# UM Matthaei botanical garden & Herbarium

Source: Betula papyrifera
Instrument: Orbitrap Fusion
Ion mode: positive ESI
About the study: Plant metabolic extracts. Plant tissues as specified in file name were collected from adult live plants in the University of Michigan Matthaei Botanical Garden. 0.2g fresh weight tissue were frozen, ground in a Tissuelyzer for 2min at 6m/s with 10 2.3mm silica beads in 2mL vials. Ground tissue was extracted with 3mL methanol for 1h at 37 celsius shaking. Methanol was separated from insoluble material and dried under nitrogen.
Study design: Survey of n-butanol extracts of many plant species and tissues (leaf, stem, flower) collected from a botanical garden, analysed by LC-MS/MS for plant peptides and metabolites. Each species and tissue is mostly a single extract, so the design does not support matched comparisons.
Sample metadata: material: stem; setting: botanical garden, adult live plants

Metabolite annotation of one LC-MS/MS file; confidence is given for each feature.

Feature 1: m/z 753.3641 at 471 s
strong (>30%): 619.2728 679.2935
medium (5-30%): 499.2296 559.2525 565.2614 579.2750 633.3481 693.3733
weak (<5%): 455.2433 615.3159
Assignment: No confident match or formula.

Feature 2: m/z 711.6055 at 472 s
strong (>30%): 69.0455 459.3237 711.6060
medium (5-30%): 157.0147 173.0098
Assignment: Unassigned.

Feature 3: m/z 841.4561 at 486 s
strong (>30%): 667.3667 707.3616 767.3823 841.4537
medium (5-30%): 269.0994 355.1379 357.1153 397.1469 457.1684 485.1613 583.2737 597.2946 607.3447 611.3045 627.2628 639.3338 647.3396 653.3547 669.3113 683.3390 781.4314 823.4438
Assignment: Unknown.

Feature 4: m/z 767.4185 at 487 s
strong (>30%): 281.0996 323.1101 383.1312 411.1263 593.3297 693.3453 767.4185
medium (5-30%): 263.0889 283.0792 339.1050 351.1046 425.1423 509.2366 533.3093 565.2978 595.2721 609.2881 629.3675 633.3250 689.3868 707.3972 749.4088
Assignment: Unassigned.

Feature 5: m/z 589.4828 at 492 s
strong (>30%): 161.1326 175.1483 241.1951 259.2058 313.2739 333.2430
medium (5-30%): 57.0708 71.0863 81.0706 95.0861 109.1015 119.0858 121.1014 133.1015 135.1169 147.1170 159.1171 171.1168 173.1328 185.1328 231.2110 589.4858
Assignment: C37H65O5+; most likely C37H64O5 as [M+H]+. No structure assigned. Class: Glycerolipids.
Peak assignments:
m/z 57.0708 C4H9+
m/z 71.0863 C5H11+
m/z 81.0706 C6H9+
m/z 95.0861 C7H11+
m/z 109.1015 C8H13+
m/z 119.0858 C9H11+
m/z 121.1014 C9H13+
m/z 133.1015 C10H13+
m/z 135.1169 C10H15+
m/z 147.1170 C11H15+
m/z 159.1171 C12H15+
m/z 161.1326 C12H17+
m/z 171.1168 C13H15+
m/z 173.1328 C13H17+
m/z 175.1483 C13H19+
m/z 185.1328 C14H17+
m/z 231.2110 C17H27+
m/z 241.1951 C18H25+
m/z 259.2058 C18H27O+
m/z 313.2739 C19H37O3+
m/z 333.2430 C21H33O3+
m/z 589.4858 precursor

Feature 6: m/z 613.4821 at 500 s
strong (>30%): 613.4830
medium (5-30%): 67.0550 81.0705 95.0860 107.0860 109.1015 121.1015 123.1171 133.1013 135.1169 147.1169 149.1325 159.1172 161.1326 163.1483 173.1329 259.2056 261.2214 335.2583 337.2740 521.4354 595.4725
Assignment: C39H65O5+; most likely C39H64O5 as [M+H]+. No structure assigned. Class: Glycerolipids.
Peak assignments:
m/z 67.0550 C5H7+
m/z 81.0705 C6H9+
m/z 95.0860 C7H11+
m/z 107.0860 C8H11+
m/z 109.1015 C8H13+
m/z 121.1015 C9H13+
m/z 123.1171 C9H15+
m/z 133.1013 C10H13+
m/z 135.1169 C10H15+
m/z 147.1169 C11H15+
m/z 149.1325 C11H17+
m/z 159.1172 C12H15+
m/z 161.1326 C12H17+
m/z 163.1483 C12H19+
m/z 173.1329 C13H17+
m/z 259.2056 C18H27O+
m/z 261.2214 C18H29O+
m/z 335.2583 C21H35O3+
m/z 337.2740 C21H37O3+
m/z 521.4354 C36H57O2+ (C3H8O3 lost)
m/z 595.4725 C39H63O4+ (H2O lost)
m/z 613.4830 precursor
